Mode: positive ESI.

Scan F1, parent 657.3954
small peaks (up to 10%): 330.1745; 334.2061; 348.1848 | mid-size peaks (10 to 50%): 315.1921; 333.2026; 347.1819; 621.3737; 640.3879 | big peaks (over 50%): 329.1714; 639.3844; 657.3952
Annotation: Likely formula C36H58O9 ([M+Na]+, ion C36H58NaO9+). RT = 334 s.
Fragment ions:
  m/z 657.3952 precursor
  m/z 639.3844 C36H56NaO8+ loss of H2O
  m/z 347.1819 C18H28NaO5+
  m/z 333.2026 C18H30NaO4+
  m/z 329.1714 C18H26NaO4+
  m/z 315.1921 C18H28NaO3+

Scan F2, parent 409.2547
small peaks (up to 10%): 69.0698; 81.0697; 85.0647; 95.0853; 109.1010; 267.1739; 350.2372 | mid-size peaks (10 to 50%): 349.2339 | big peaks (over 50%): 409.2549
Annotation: Likely formula C21H38O6 ([M+Na]+, ion C21H38NaO6+). RT = 337 s.
Fragment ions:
  m/z 409.2549 precursor
  m/z 349.2339 C19H34NaO4+ loss of C2H4O2
  m/z 267.1739 C19H23O+
  m/z 85.0647 C5H9O+
  m/z 81.0697 C6H9+
Ranked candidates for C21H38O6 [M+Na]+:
  CCCCCC1OC(C(CCCCCCCC(=O)OC)OC(C)=O)CC1O: 0.05
  8-acetyloxy-2,2,14,14-tetramethylpentadecanedioic acid, CC(=O)OC(CCCCCC(C)(C)C(=O)O)CCCCCC(C)(C)C(=O)O: 0.05
  something else: 0.90

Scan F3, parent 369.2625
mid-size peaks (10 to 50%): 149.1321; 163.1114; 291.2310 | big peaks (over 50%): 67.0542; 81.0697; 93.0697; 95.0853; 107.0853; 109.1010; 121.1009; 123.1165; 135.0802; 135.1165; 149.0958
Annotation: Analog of MG 18:3; mass difference +15.9949, +O. Ion C21H37O5+, neutral C21H36O5. The formula is firmer than the structure. RT = 338 s.
Fragment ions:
  m/z 163.1114 C11H15O+
  m/z 149.1321 C11H17+
  m/z 149.0958 C10H13O+
  m/z 135.1165 C10H15+
  m/z 135.0802 C9H11O+
  m/z 123.1165 C9H15+
  m/z 109.1010 C8H13+
  m/z 107.0853 C8H11+
  m/z 95.0853 C7H11+
  m/z 93.0697 C7H9+
  m/z 81.0697 C6H9+
  m/z 67.0542 C5H7+

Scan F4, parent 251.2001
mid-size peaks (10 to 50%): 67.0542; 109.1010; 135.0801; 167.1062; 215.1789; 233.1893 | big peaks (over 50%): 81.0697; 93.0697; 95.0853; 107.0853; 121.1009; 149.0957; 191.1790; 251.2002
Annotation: Likely formula C16H26O2 ([M+H]+, ion C16H27O2+). RT = 342 s.
Fragment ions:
  m/z 251.2002 precursor
  m/z 233.1893 C16H25O+ loss of H2O
  m/z 215.1789 C16H23+ loss of 2 H2O
  m/z 191.1790 C14H23+ loss of C2H4O2
  m/z 167.1062 C10H15O2+ loss of C6H12
  m/z 149.0957 C10H13O+
  m/z 135.0801 C9H11O+
  m/z 109.1010 C8H13+
  m/z 107.0853 C8H11+
  m/z 95.0853 C7H11+
  m/z 93.0697 C7H9+
  m/z 81.0697 C6H9+
  m/z 67.0542 C5H7+

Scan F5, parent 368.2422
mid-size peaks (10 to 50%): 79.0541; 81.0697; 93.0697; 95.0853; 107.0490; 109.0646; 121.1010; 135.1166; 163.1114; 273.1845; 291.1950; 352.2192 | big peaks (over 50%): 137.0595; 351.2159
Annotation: The ion is C20H34NO5+. RT = 344 s.
Fragment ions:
  m/z 351.2159 C20H31O5+ loss of NH3
  m/z 291.1950 C18H27O3+ loss of C2H7NO2
  m/z 273.1845 C18H25O2+ loss of C2H9NO3
  m/z 163.1114 C11H15O+
  m/z 137.0595 C8H9O2+
  m/z 135.1166 C10H15+
  m/z 109.0646 C7H9O+
  m/z 107.0490 C7H7O+
  m/z 95.0853 C7H11+
  m/z 93.0697 C7H9+
  m/z 81.0697 C6H9+
  m/z 79.0541 C6H7+

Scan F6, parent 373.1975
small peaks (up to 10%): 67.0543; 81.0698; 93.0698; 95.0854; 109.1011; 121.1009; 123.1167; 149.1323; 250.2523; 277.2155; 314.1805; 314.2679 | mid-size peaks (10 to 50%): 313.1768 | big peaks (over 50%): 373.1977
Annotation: Likely formula C20H30O5 ([M+Na]+, ion C20H30NaO5+). RT = 344 s.
Fragment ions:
  m/z 373.1977 precursor
  m/z 313.1768 C18H26NaO3+ loss of C2H4O2
  m/z 277.2155 C18H29O2+ loss of C2HNaO3
  m/z 149.1323 C11H17+
  m/z 123.1167 C9H15+
  m/z 109.1011 C8H13+
  m/z 95.0854 C7H11+
  m/z 93.0698 C7H9+
  m/z 81.0698 C6H9+
  m/z 67.0543 C5H7+
Ranked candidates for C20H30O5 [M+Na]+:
  CCC=CCC1C(=O)C=CC1(CCCCCCCC(=O)O)OC(C)=O: 0.08
  CCC=CCC1=C(CCCCC(CCC(=O)O)OC(C)=O)CCC1=O: 0.05
  something else: 0.87

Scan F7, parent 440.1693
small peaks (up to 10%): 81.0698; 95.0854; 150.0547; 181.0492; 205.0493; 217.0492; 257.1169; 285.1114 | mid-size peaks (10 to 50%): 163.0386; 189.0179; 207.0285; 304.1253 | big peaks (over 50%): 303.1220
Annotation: Ion formula probably C24H26NO7+. RT = 345 s.
Fragment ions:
  m/z 303.1220 C17H19O5+
  m/z 285.1114 C17H17O4+
  m/z 257.1169 C16H17O3+
  m/z 217.0492 C12H9O4+
  m/z 207.0285 C10H7O5+
  m/z 205.0493 C11H9O4+
  m/z 181.0492 C9H9O4+
  m/z 163.0386 C9H7O3+
  m/z 150.0547 C8H8NO2+
  m/z 81.0698 C6H9+

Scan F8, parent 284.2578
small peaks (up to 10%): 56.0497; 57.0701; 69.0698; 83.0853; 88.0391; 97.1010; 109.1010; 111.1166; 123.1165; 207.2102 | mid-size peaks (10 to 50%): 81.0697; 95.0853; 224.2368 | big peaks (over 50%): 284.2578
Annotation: Likely formula C17H33NO2 ([M+H]+, ion C17H34NO2+). RT = 349 s.
Fragment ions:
  m/z 284.2578 precursor
  m/z 224.2368 C15H30N+ loss of C2H4O2
  m/z 207.2102 C15H27+ loss of C2H7NO2
  m/z 123.1165 C9H15+
  m/z 111.1166 C8H15+
  m/z 109.1010 C8H13+
  m/z 97.1010 C7H13+
  m/z 95.0853 C7H11+
  m/z 88.0391 C3H6NO2+
  m/z 83.0853 C6H11+
  m/z 81.0697 C6H9+
  m/z 69.0698 C5H9+
  m/z 57.0701 C4H9+
  m/z 56.0497 C3H6N+

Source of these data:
Species: Alternaria
Mass spectrometer: Q Exactive
Sample metadata: method: C18 reverse phase, positive ESI, Q Exactive; extract: ethyl acetate; material: fungal culture extract; time: 3 weeks
Project: Chemical and Genetic Fungal Diversity
